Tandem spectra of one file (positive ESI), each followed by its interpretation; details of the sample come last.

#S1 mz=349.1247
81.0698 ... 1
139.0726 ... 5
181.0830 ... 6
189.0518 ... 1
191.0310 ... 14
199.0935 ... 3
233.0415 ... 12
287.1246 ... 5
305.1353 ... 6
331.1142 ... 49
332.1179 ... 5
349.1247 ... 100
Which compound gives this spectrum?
Likely formula C16H22O7 ([M+Na]+, ion C16H22NaO7+). Estimated probability 0.99. RT 2.9 min.
Fragment ions: 139.0726 = C6H12NaO2+ | 181.0830 = C8H14NaO3+ (C8H8O4 lost) | 191.0310 = C8H8NaO4+ (C8H14O3 lost) | 199.0935 = C8H16NaO4+ (C8H6O3 lost) | 233.0415 = C10H10NaO5+ (C6H12O2 lost) | 287.1246 = C15H20NaO4+ (CH2O3 lost) | 305.1353 = C15H22NaO5+ (CO2 lost) | 331.1142 = C16H20NaO6+ (H2O lost) | 349.1247 = precursor

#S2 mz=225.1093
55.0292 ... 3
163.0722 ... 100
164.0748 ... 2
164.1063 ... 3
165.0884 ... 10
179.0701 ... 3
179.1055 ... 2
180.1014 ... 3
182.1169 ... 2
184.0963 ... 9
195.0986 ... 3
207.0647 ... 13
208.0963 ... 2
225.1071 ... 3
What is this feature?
Composition C10H18NaO4+; not identified further. May be an in-source fragment. Estimated probability 0.94. RT 2.9 min.
Fragment ions: 163.0722 = C8H12NaO2+ (C2H6O2 lost) | 165.0884 = C8H14NaO2+ (C2H4O2 lost) | 225.1071 = precursor

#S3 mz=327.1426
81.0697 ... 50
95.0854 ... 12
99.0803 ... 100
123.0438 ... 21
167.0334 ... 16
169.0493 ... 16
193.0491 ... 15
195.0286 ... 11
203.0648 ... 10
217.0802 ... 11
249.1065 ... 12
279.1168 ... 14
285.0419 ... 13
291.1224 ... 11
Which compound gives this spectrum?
Likely formula C16H22O7 ([M+H]+, ion C16H23O7+). Estimated probability 0.96. RT 2.9 min.
Fragment ions: 81.0697 = C6H9+ | 95.0854 = C7H11+ | 99.0803 = C6H11O+ | 123.0438 = C7H7O2+ | 167.0334 = C8H7O4+ (C8H16O3 lost) | 169.0493 = C8H9O4+ (C8H14O3 lost) | 193.0491 = C10H9O4+ (C6H14O3 lost) | 195.0286 = C9H7O5+ (C7H16O2 lost) | 291.1224 = C16H19O5+ (2 H2O lost)
Ranked candidates for C16H22O7 [M+H]+: CC(O)CCCC(O)CC(=O)c1c(O)cc(O)cc1CC(=O)O (in silico) 11% | something else 89%

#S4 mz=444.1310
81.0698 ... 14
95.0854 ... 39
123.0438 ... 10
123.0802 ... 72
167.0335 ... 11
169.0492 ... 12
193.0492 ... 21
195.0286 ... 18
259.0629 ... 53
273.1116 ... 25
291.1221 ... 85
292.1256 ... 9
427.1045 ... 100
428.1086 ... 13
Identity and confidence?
Likely formula C19H22O9S ([M+NH4]+, ion C19H26NO9S+). Class: Macrolides and analogues. Estimated probability 0.99. RT 3.0 min.
Fragment ions: 81.0698 = C6H9+ | 95.0854 = C7H11+ | 123.0438 = C7H7O2+ | 123.0802 = C8H11O+ | 167.0335 = C8H7O4+ | 169.0492 = C8H9O4+ | 193.0492 = C10H9O4+ | 195.0286 = C9H7O5+ | 259.0629 = C11H15O5S+ (C8H11NO4 lost) | 273.1116 = C16H17O4+ (C3H9NO5S lost) | 291.1221 = C16H19O5+ (C3H7NO4S lost) | 427.1045 = C19H23O9S+ (NH3 lost)

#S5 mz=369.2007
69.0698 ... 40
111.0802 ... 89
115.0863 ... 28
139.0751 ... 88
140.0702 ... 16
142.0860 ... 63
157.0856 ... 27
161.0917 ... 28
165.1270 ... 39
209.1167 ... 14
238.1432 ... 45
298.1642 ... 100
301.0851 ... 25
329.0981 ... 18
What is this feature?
Composition C18H29N2O6+; not identified further. Estimated probability 0.94. RT 3.1 min.
Fragment ions: 69.0698 = C5H9+ | 111.0802 = C7H11O+ | 115.0863 = C5H11N2O+ | 139.0751 = C8H11O2+ | 140.0702 = C7H10NO2+ | 142.0860 = C7H12NO2+ | 157.0856 = C8H13O3+ | 161.0917 = C6H13N2O3+ | 165.1270 = C11H17O+ | 209.1167 = C12H17O3+ (C6H12N2O3 lost) | 238.1432 = C13H20NO3+ (C5H9NO3 lost) | 298.1642 = C15H24NO5+ (C3H5NO lost)

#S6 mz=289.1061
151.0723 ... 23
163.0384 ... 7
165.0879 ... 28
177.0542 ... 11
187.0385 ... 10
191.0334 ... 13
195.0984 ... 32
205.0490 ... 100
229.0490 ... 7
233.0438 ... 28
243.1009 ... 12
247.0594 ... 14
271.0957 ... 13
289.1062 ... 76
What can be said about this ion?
Composition C16H17O5+; not identified further. Estimated probability 0.99. RT 3.1 min.
Fragment ions: 163.0384 = C9H7O3+ (C7H10O2 lost) | 177.0542 = C10H9O3+ (C6H8O2 lost) | 187.0385 = C11H7O3+ (C5H10O2 lost) | 191.0334 = C10H7O4+ (C6H10O lost) | 205.0490 = C11H9O4+ (C5H8O lost) | 229.0490 = C13H9O4+ (C3H8O lost) | 233.0438 = C12H9O5+ (C4H8 lost) | 243.1009 = C15H15O3+ (CH2O2 lost) | 247.0594 = C13H11O5+ (C3H6 lost) | 271.0957 = C16H15O4+ (H2O lost) | 289.1062 = precursor

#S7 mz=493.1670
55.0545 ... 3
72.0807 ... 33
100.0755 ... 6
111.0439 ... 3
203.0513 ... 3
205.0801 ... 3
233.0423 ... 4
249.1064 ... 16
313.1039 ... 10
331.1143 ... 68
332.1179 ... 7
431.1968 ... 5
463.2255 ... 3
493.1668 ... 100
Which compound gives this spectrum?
Likely formula C22H30O11 ([M+Na]+, ion C22H30NaO11+). Estimated probability 0.98. RT 3.2 min.
Fragment ions: 233.0423 = C10H10NaO5+ | 313.1039 = C16H18NaO5+ (C6H12O6 lost) | 331.1143 = C16H20NaO6+ (C6H10O5 lost) | 493.1668 = precursor

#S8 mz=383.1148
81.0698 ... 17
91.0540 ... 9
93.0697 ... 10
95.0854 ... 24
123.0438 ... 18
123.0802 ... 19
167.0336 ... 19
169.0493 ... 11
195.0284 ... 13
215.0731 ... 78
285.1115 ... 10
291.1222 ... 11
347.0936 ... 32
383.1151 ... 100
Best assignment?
Likely formula C18H22O7S ([M+H]+, ion C18H23O7S+). Estimated probability 0.99. RT 3.2 min.
Fragment ions: 81.0698 = C6H9+ | 91.0540 = C7H7+ | 93.0697 = C7H9+ | 95.0854 = C7H11+ | 123.0438 = C7H7O2+ | 123.0802 = C8H11O+ | 167.0336 = C8H7O4+ | 169.0493 = C8H9O4+ | 195.0284 = C9H7O5+ (C9H16O2S lost) | 215.0731 = C10H15O3S+ (C8H8O4 lost) | 285.1115 = C17H17O4+ (CH6O3S lost) | 291.1222 = C16H19O5+ (C2H4O2S lost) | 347.0936 = C18H19O5S+ (2 H2O lost) | 383.1151 = precursor
Ranked candidates for C18H22O7S [M+H]+: CC1CCCC(SCC(=O)O)CC(=O)c2c(O)cc(O)cc2CC(=O)O1 (in silico) 9% | CC1CC(C)OC(=O)c2c(O)cc(O)cc2CSCC(=O)C(=O)C(O)C1 4% | something else 87%

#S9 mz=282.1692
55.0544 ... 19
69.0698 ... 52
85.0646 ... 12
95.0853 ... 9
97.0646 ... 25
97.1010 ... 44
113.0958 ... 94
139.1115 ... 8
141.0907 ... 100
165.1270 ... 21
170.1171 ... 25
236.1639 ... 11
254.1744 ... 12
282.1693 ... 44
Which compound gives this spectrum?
Composition C15H24NO4+; not identified further. Estimated probability 0.99. RT 3.2 min.
Fragment ions: 55.0544 = C4H7+ | 69.0698 = C5H9+ | 85.0646 = C5H9O+ (C10H15NO3 lost) | 95.0853 = C7H11+ (C8H13NO4 lost) | 97.0646 = C6H9O+ (C9H15NO3 lost) | 97.1010 = C7H13+ (C8H11NO4 lost) | 113.0958 = C7H13O+ (C8H11NO3 lost) | 139.1115 = C9H15O+ (C6H9NO3 lost) | 141.0907 = C8H13O2+ (C7H11NO2 lost) | 165.1270 = C11H17O+ (C4H7NO3 lost) | 170.1171 = C9H16NO2+ (C6H8O2 lost) | 236.1639 = C14H22NO2+ (CH2O2 lost) | 254.1744 = C14H24NO3+ (CO lost) | 282.1693 = precursor

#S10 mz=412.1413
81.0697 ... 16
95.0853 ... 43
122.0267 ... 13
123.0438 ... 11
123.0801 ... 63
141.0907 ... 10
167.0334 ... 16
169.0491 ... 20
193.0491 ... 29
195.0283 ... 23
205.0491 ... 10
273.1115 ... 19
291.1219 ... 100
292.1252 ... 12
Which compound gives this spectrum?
Likely formula C19H25NO7S ([M+H]+, ion C19H26NO7S+). Estimated probability 0.99. RT 3.2 min.
Fragment ions: 81.0697 = C6H9+ | 95.0853 = C7H11+ | 122.0267 = C3H8NO2S+ | 123.0438 = C7H7O2+ | 123.0801 = C8H11O+ | 141.0907 = C8H13O2+ | 167.0334 = C8H7O4+ | 169.0491 = C8H9O4+ | 193.0491 = C10H9O4+ | 195.0283 = C9H7O5+ | 205.0491 = C11H9O4+ | 273.1115 = C16H17O4+ (C3H9NO3S lost) | 291.1219 = C16H19O5+ (C3H7NO2S lost)
Ranked candidates for C19H25NO7S [M+H]+: CC1CCCC(SCC(N)C(=O)O)CC(=O)c2c(O)cc(O)cc2CC(=O)O1 (in silico) 22% | something else 78%

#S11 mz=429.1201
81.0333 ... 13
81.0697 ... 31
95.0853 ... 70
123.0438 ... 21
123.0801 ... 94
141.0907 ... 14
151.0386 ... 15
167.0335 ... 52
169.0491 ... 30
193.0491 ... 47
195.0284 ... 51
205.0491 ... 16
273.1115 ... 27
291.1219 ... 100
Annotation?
Likely formula C19H24O9S ([M+H]+, ion C19H25O9S+). Class: Macrolides and analogues. Estimated probability 0.98. RT 3.2 min.
Fragment ions: 81.0333 = C5H5O+ | 81.0697 = C6H9+ | 95.0853 = C7H11+ | 123.0438 = C7H7O2+ | 123.0801 = C8H11O+ | 141.0907 = C8H13O2+ | 151.0386 = C8H7O3+ | 167.0335 = C8H7O4+ | 169.0491 = C8H9O4+ | 193.0491 = C10H9O4+ | 195.0284 = C9H7O5+ | 205.0491 = C11H9O4+ | 273.1115 = C16H17O4+ (C3H8O5S lost) | 291.1219 = C16H19O5+ (C3H6O4S lost)

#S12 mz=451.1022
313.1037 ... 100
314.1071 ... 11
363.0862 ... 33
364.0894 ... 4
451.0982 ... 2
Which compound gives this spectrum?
Likely formula C19H24O9S ([M+Na]+, ion C19H24NaO9S+). Class: Macrolides and analogues. Another ion of the same compound would help confirm this. Estimated probability 0.91. RT 3.2 min.
Fragment ions: 313.1037 = C16H18NaO5+ (C3H6O4S lost) | 363.0862 = C16H20NaO6S+ (C3H4O3 lost) | 451.0982 = precursor

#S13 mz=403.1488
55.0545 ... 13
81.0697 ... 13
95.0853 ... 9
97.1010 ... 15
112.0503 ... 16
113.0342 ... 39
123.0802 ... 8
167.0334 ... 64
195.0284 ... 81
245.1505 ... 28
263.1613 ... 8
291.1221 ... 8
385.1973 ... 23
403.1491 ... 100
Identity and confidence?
Likely formula C20H22N2O7 ([M+H]+, ion C20H23N2O7+). Estimated probability 0.91. RT 3.2 min.
Fragment ions: 55.0545 = C4H7+ | 81.0697 = C6H9+ | 95.0853 = C7H11+ | 97.1010 = C7H13+ | 113.0342 = C4H5N2O2+ | 123.0802 = C8H11O+ | 167.0334 = C8H7O4+ | 195.0284 = C9H7O5+ | 291.1221 = C16H19O5+ (C4H4N2O2 lost) | 403.1491 = precursor

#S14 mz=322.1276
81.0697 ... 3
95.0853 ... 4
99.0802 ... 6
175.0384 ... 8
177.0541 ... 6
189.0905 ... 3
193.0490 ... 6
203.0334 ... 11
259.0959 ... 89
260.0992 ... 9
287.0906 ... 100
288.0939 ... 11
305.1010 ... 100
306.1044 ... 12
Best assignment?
Likely formula C16H16O6 ([M+NH4]+, ion C16H20NO6+). Estimated probability 0.99. RT 3.3 min.
Fragment ions: 95.0853 = C7H11+ | 99.0802 = C6H11O+ | 175.0384 = C10H7O3+ (C6H13NO3 lost) | 177.0541 = C10H9O3+ (C6H11NO3 lost) | 193.0490 = C10H9O4+ (C6H11NO2 lost) | 203.0334 = C11H7O4+ (C5H13NO2 lost) | 259.0959 = C15H15O4+ (CH5NO2 lost) | 287.0906 = C16H15O5+ (H2O + NH3 lost) | 305.1010 = C16H17O6+ (NH3 lost)

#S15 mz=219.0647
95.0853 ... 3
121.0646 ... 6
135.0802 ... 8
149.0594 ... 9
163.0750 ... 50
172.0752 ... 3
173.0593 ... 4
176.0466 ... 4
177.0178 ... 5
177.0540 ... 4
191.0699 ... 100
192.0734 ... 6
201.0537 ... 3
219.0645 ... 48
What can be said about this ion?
Composition C12H11O4+; not identified further. Estimated probability 1.00. RT 3.3 min.
Fragment ions: 121.0646 = C8H9O+ (C4H2O3 lost) | 135.0802 = C9H11O+ (C3O3 lost) | 149.0594 = C9H9O2+ (C3H2O2 lost) | 163.0750 = C10H11O2+ (C2O2 lost) | 173.0593 = C11H9O2+ (CH2O2 lost) | 177.0178 = C9H5O4+ (C3H6 lost) | 177.0540 = C10H9O3+ (C2H2O lost) | 191.0699 = C11H11O3+ (CO lost) | 219.0645 = precursor

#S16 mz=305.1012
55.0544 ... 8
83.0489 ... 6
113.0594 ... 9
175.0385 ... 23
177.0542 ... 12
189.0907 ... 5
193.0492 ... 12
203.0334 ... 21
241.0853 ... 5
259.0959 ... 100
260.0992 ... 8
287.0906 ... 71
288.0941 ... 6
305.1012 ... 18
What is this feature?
Composition C16H17O6+; not identified further. Estimated probability 0.97. RT 3.3 min.
Fragment ions: 55.0544 = C4H7+ | 83.0489 = C5H7O+ | 113.0594 = C6H9O2+ (C10H8O4 lost) | 175.0385 = C10H7O3+ (C6H10O3 lost) | 177.0542 = C10H9O3+ (C6H8O3 lost) | 189.0907 = C12H13O2+ (C4H4O4 lost) | 193.0492 = C10H9O4+ (C6H8O2 lost) | 203.0334 = C11H7O4+ (C5H10O2 lost) | 241.0853 = C15H13O3+ (CH2O2 + H2O lost) | 259.0959 = C15H15O4+ (CH2O2 lost) | 287.0906 = C16H15O5+ (H2O lost) | 305.1012 = precursor

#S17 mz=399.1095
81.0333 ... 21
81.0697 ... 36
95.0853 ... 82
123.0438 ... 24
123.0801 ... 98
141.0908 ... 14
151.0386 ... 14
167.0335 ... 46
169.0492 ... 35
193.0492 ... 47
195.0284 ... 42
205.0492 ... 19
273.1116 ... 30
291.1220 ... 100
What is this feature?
Likely formula C18H22O8S ([M+H]+, ion C18H23O8S+). Class: Macrolides and analogues. Estimated probability 0.97. RT 3.3 min.
Fragment ions: 81.0333 = C5H5O+ | 81.0697 = C6H9+ | 95.0853 = C7H11+ | 123.0438 = C7H7O2+ | 123.0801 = C8H11O+ | 141.0908 = C8H13O2+ | 151.0386 = C8H7O3+ | 167.0335 = C8H7O4+ | 169.0492 = C8H9O4+ | 193.0492 = C10H9O4+ | 195.0284 = C9H7O5+ | 205.0492 = C11H9O4+ (C7H14O4S lost) | 273.1116 = C16H17O4+ (C2H6O4S lost) | 291.1220 = C16H19O5+ (C2H4O3S lost)
Ranked candidates for C18H22O8S [M+H]+: CC1CCCC(S(=O)CC(=O)O)CC(=O)c2c(O)cc(O)cc2CC(=O)O1 (in silico) 11% | CC1CCCC(SC(O)C(=O)O)CC(=O)c2c(O)cc(O)cc2CC(=O)O1 (in silico) 4% | something else 85%

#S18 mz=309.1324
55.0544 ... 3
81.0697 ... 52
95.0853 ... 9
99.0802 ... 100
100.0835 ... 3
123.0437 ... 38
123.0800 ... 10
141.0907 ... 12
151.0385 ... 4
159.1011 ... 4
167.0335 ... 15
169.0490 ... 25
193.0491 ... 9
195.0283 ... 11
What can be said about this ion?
Composition C16H21O6+; not identified further. Estimated probability 1.00. RT 3.4 min.
Fragment ions: 81.0697 = C6H9+ | 95.0853 = C7H11+ | 99.0802 = C6H11O+ | 123.0437 = C7H7O2+ (C9H14O4 lost) | 123.0800 = C8H11O+ (C8H10O5 lost) | 141.0907 = C8H13O2+ (C8H8O4 lost) | 151.0385 = C8H7O3+ (C8H14O3 lost) | 167.0335 = C8H7O4+ (C8H14O2 lost) | 169.0490 = C8H9O4+ (C8H12O2 lost) | 193.0491 = C10H9O4+ (C6H12O2 lost) | 195.0283 = C9H7O5+ (C7H14O lost)

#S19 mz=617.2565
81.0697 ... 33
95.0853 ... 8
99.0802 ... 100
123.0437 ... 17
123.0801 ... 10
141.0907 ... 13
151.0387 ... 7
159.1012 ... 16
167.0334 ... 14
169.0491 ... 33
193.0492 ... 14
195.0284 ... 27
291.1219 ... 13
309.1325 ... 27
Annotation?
Composition C32H41O12+; not identified further. Estimated probability 0.96. RT 3.4 min.
Fragment ions: 81.0697 = C6H9+ | 95.0853 = C7H11+ | 99.0802 = C6H11O+ | 123.0437 = C7H7O2+ | 123.0801 = C8H11O+ | 141.0907 = C8H13O2+ | 151.0387 = C8H7O3+ | 159.1012 = C8H15O3+ | 167.0334 = C8H7O4+ | 169.0491 = C8H9O4+ | 193.0492 = C10H9O4+ | 195.0284 = C9H7O5+ | 291.1219 = C16H19O5+ | 309.1325 = C16H21O6+
Ranked candidates for C16H20O6 [2M+H]+: 11-Hydroxycurvularin, CC1CCCC(O)CC(=O)c2c(O)cc(O)cc2CC(=O)O1 30% | CC1CCCC(O)CC(=O)Cc2cc(O)cc(O)c2C(=O)O1 5% | something else 65%

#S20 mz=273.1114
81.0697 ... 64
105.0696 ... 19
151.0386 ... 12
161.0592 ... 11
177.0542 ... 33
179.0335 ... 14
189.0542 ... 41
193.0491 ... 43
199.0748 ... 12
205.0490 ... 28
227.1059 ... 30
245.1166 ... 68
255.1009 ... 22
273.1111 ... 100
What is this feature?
Composition C16H17O4+; not identified further. Estimated probability 1.00. RT 3.4 min.
Fragment ions: 81.0697 = C6H9+ (C10H8O4 lost) | 105.0696 = C8H9+ (C8H8O4 lost) | 151.0386 = C8H7O3+ (C8H10O lost) | 161.0592 = C10H9O2+ (C6H8O2 lost) | 177.0542 = C10H9O3+ (C6H8O lost) | 179.0335 = C9H7O4+ (C7H10 lost) | 189.0542 = C11H9O3+ (C5H8O lost) | 193.0491 = C10H9O4+ (C6H8 lost) | 199.0748 = C13H11O2+ (C3H6O2 lost) | 205.0490 = C11H9O4+ (C5H8 lost) | 227.1059 = C15H15O2+ (CH2O2 lost) | 245.1166 = C15H17O3+ (CO lost) | 255.1009 = C16H15O3+ (H2O lost) | 273.1111 = precursor

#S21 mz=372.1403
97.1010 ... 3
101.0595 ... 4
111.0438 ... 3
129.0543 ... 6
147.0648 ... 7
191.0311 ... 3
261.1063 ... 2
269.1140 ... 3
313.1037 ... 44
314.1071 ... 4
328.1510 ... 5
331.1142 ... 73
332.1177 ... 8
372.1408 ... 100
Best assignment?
Likely formula C18H23NO6 ([M+Na]+, ion C18H23NNaO6+). Estimated probability 0.94. RT 3.5 min.
Fragment ions: 97.1010 = C7H13+ | 101.0595 = C5H9O2+ | 111.0438 = C6H7O2+ | 129.0543 = C6H9O3+ | 147.0648 = C6H11O4+ | 191.0311 = C8H8NaO4+ (C10H15NO2 lost) | 313.1037 = C16H18NaO5+ (C2H5NO lost) | 328.1510 = C17H23NNaO4+ (CO2 lost) | 331.1142 = C16H20NaO6+ (C2H3N lost) | 372.1408 = precursor

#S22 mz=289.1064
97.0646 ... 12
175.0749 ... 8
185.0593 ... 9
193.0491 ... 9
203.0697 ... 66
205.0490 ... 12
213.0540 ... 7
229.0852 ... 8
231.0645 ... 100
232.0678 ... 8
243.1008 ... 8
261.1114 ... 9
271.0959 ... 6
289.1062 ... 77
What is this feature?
Composition C16H17O5+; not identified further. Estimated probability 1.00. RT 3.6 min.
Fragment ions: 97.0646 = C6H9O+ (C10H8O4 lost) | 175.0749 = C11H11O2+ (C5H6O3 lost) | 185.0593 = C12H9O2+ (C4H8O3 lost) | 193.0491 = C10H9O4+ (C6H8O lost) | 203.0697 = C12H11O3+ (C4H6O2 lost) | 205.0490 = C11H9O4+ (C5H8O lost) | 213.0540 = C13H9O3+ (C3H8O2 lost) | 229.0852 = C14H13O3+ (C2H4O2 lost) | 231.0645 = C13H11O4+ (C3H6O lost) | 243.1008 = C15H15O3+ (CH2O2 lost) | 261.1114 = C15H17O4+ (CO lost) | 271.0959 = C16H15O4+ (H2O lost) | 289.1062 = precursor

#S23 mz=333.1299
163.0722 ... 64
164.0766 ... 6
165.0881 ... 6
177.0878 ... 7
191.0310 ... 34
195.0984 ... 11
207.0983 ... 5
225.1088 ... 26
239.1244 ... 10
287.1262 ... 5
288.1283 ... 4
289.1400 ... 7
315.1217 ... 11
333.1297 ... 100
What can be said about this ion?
Likely formula C16H22O6 ([M+Na]+, ion C16H22NaO6+). Estimated probability 0.93. RT 3.6 min.
Fragment ions: 163.0722 = C8H12NaO2+ (C8H10O4 lost) | 165.0881 = C8H14NaO2+ (C8H8O4 lost) | 177.0878 = C9H14NaO2+ (C7H8O4 lost) | 191.0310 = C8H8NaO4+ (C8H14O2 lost) | 195.0984 = C9H16NaO3+ (C7H6O3 lost) | 207.0983 = C10H16NaO3+ (C6H6O3 lost) | 225.1088 = C10H18NaO4+ (C6H4O2 lost) | 289.1400 = C15H22NaO4+ (CO2 lost) | 333.1297 = precursor

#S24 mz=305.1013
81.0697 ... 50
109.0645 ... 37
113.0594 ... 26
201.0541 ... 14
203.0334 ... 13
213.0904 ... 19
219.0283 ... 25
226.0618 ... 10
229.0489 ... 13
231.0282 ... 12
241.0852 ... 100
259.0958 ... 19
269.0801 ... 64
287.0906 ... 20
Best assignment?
Composition C16H17O6+; not identified further. Estimated probability 1.00. RT 3.7 min.
Fragment ions: 81.0697 = C6H9+ | 109.0645 = C7H9O+ (C9H8O5 lost) | 113.0594 = C6H9O2+ (C10H8O4 lost) | 201.0541 = C12H9O3+ (C4H8O3 lost) | 203.0334 = C11H7O4+ (C5H10O2 lost) | 213.0904 = C14H13O2+ (C2H4O4 lost) | 219.0283 = C11H7O5+ (C5H10O lost) | 229.0489 = C13H9O4+ (C3H8O2 lost) | 231.0282 = C12H7O5+ (C4H10O lost) | 241.0852 = C15H13O3+ (CH2O2 + H2O lost) | 259.0958 = C15H15O4+ (CH2O2 lost) | 269.0801 = C16H13O4+ (2 H2O lost) | 287.0906 = C16H15O5+ (H2O lost)

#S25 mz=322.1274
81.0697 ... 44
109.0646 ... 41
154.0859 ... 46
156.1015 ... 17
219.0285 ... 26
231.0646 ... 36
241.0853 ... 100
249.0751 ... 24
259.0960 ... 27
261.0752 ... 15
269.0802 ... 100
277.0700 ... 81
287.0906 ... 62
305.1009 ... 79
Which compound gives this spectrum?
Composition C16H20NO6+; not identified further. Estimated probability 1.00. RT 3.7 min.
Fragment ions: 81.0697 = C6H9+ | 109.0646 = C7H9O+ | 154.0859 = C8H12NO2+ (C8H8O4 lost) | 156.1015 = C8H14NO2+ (C8H6O4 lost) | 219.0285 = C11H7O5+ (C5H13NO lost) | 231.0646 = C13H11O4+ (C3H9NO2 lost) | 241.0853 = C15H13O3+ (CH7NO3 lost) | 249.0751 = C13H13O5+ (C3H7NO lost) | 259.0960 = C15H15O4+ (CH5NO2 lost) | 261.0752 = C14H13O5+ (C2H7NO lost) | 269.0802 = C16H13O4+ (2 H2O + NH3 lost) | 277.0700 = C14H13O6+ (C2H7N lost) | 287.0906 = C16H15O5+ (H2O + NH3 lost) | 305.1009 = C16H17O6+ (NH3 lost)

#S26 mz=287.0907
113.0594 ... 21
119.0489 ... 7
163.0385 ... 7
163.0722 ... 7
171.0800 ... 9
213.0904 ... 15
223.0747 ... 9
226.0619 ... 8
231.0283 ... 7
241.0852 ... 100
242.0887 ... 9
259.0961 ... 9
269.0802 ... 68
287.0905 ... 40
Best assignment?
Best ion formula, uncertain: C16H15O5+. Estimated probability 0.72. May be an in-source fragment of S24. RT 3.7 min.
Fragment ions: 113.0594 = C6H9O2+ (C10H6O3 lost) | 119.0489 = C8H7O+ (C8H8O4 lost) | 163.0385 = C9H7O3+ (C7H8O2 lost) | 171.0800 = C12H11O+ (C4H4O4 lost) | 213.0904 = C14H13O2+ (C2H2O3 lost) | 223.0747 = C15H11O2+ (CH2O2 + H2O lost) | 231.0283 = C12H7O5+ (C4H8 lost) | 241.0852 = C15H13O3+ (CH2O2 lost) | 259.0961 = C15H15O4+ (CO lost) | 269.0802 = C16H13O4+ (H2O lost) | 287.0905 = precursor

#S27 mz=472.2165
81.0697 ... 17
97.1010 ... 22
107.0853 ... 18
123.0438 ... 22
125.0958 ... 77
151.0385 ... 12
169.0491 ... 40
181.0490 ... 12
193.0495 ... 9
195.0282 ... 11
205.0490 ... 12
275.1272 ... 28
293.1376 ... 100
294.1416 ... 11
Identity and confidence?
Likely formula C22H30O10 ([M+NH4]+, ion C22H34NO10+). Class: Organooxygen compounds. Estimated probability 1.00. RT 3.7 min.
Fragment ions: 81.0697 = C6H9+ | 97.1010 = C7H13+ | 107.0853 = C8H11+ | 123.0438 = C7H7O2+ | 125.0958 = C8H13O+ | 151.0385 = C8H7O3+ | 169.0491 = C8H9O4+ | 181.0490 = C9H9O4+ | 193.0495 = C10H9O4+ | 195.0282 = C9H7O5+ | 205.0490 = C11H9O4+ | 275.1272 = C16H19O4+ (C6H15NO6 lost) | 293.1376 = C16H21O5+ (C6H13NO5 lost)

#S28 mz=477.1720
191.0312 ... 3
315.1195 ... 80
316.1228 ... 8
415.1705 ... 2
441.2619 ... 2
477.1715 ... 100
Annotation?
Likely formula C22H30O10 ([M+Na]+, ion C22H30NaO10+). Class: Organooxygen compounds. Estimated probability 0.98. RT 3.7 min.
Fragment ions: 315.1195 = C16H20NaO5+ (C6H10O5 lost) | 477.1715 = precursor

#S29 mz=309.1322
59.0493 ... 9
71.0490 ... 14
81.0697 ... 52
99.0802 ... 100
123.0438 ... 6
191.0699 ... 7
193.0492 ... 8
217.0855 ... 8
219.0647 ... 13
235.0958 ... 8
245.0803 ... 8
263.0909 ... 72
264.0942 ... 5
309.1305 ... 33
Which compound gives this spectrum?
Likely formula C16H20O6 ([M+H]+, ion C16H21O6+). Estimated probability 0.96. RT 3.7 min.
Fragment ions: 59.0493 = C3H7O+ | 71.0490 = C4H7O+ | 81.0697 = C6H9+ | 99.0802 = C6H11O+ | 123.0438 = C7H7O2+ (C9H14O4 lost) | 191.0699 = C11H11O3+ (C5H10O3 lost) | 193.0492 = C10H9O4+ (C6H12O2 lost) | 217.0855 = C13H13O3+ (C3H8O3 lost) | 219.0647 = C12H11O4+ (C4H10O2 lost) | 235.0958 = C13H15O4+ (C3H6O2 lost) | 245.0803 = C14H13O4+ (C2H8O2 lost) | 263.0909 = C14H15O5+ (C2H6O lost) | 309.1305 = precursor

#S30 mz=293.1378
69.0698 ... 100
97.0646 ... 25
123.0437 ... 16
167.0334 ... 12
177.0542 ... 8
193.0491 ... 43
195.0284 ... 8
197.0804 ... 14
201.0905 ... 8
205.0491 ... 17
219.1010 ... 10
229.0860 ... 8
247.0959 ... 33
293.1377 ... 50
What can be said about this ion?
Composition C16H21O5+; not identified further. Estimated probability 1.00. RT 3.7 min.
Fragment ions: 69.0698 = C5H9+ | 97.0646 = C6H9O+ (C10H12O4 lost) | 123.0437 = C7H7O2+ (C9H14O3 lost) | 167.0334 = C8H7O4+ (C8H14O lost) | 177.0542 = C10H9O3+ (C6H12O2 lost) | 193.0491 = C10H9O4+ (C6H12O lost) | 195.0284 = C9H7O5+ (C7H14 lost) | 197.0804 = C10H13O4+ (C6H8O lost) | 201.0905 = C13H13O2+ (C3H8O3 lost) | 205.0491 = C11H9O4+ (C5H12O lost) | 219.1010 = C13H15O3+ (C3H6O2 lost) | 229.0860 = C14H13O3+ (C2H8O2 lost) | 247.0959 = C14H15O4+ (C2H6O lost) | 293.1377 = precursor

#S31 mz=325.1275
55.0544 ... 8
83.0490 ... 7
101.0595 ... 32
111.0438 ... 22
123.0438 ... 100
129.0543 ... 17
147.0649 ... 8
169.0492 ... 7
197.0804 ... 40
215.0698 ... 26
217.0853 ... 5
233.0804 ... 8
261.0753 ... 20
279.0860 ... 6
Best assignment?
Likely formula C16H20O7 ([M+H]+, ion C16H21O7+). Estimated probability 1.00. RT 3.7 min.
Fragment ions: 55.0544 = C4H7+ | 83.0490 = C5H7O+ | 101.0595 = C5H9O2+ | 111.0438 = C6H7O2+ | 123.0438 = C7H7O2+ | 129.0543 = C6H9O3+ (C10H12O4 lost) | 147.0649 = C6H11O4+ (C10H10O3 lost) | 169.0492 = C8H9O4+ (C8H12O3 lost) | 197.0804 = C10H13O4+ (C6H8O3 lost) | 215.0698 = C13H11O3+ (C3H10O4 lost) | 217.0853 = C13H13O3+ (C3H8O4 lost) | 233.0804 = C13H13O4+ (C3H8O3 lost) | 261.0753 = C14H13O5+ (C2H8O2 lost) | 279.0860 = C14H15O6+ (C2H6O lost)
Ranked candidates for C16H20O7 [M+H]+: CCOC(=O)Cc1cc(O)cc(O)c1C(=O)CCCCC(=O)O (in silico) 23% | something else 77%

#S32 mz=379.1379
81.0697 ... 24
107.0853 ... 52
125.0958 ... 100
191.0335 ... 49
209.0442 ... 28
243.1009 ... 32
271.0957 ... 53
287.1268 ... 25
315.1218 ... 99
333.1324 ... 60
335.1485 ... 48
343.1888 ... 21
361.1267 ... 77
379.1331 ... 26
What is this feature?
Composition C19H23O8+; not identified further. Estimated probability 1.00. RT 3.7 min.
Fragment ions: 81.0697 = C6H9+ | 107.0853 = C8H11+ | 125.0958 = C8H13O+ | 191.0335 = C10H7O4+ (C9H16O4 lost) | 209.0442 = C10H9O5+ (C9H14O3 lost) | 243.1009 = C15H15O3+ (C4H8O5 lost) | 271.0957 = C16H15O4+ (C3H8O4 lost) | 287.1268 = C17H19O4+ (C2H4O4 lost) | 315.1218 = C18H19O5+ (CH2O2 + H2O lost) | 333.1324 = C18H21O6+ (CH2O2 lost) | 335.1485 = C18H23O6+ (CO2 lost) | 361.1267 = C19H21O7+ (H2O lost)

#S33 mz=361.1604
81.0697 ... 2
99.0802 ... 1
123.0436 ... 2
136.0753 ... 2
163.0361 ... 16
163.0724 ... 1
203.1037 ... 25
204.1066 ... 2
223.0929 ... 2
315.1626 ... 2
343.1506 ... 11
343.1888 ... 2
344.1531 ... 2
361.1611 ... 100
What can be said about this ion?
Likely formula C18H26O6 ([M+Na]+, ion C18H26NaO6+). Estimated probability 0.95. RT 3.8 min.
Fragment ions: 81.0697 = C6H9+ | 99.0802 = C6H11O+ | 123.0436 = C7H7O2+ | 163.0361 = C7H8NaO3+ (C11H18O3 lost) | 163.0724 = C8H12NaO2+ (C10H14O4 lost) | 203.1037 = C11H16NaO2+ (C7H10O4 lost) | 223.0929 = C10H16NaO4+ (C8H10O2 lost) | 343.1506 = C18H24NaO5+ (H2O lost) | 361.1611 = precursor

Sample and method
Source: Alternaria
Acquired on: Q Exactive
Preparation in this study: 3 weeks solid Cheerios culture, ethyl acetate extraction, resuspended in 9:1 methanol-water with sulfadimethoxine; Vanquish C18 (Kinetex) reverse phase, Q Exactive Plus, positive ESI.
Time: 3 weeks
Method: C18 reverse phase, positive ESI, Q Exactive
Extract: ethyl acetate
Material: fungal culture extract
Title: Chemical and Genetic Fungal Diversity
Tags: LCMS, ALTERNARIA
MassIVE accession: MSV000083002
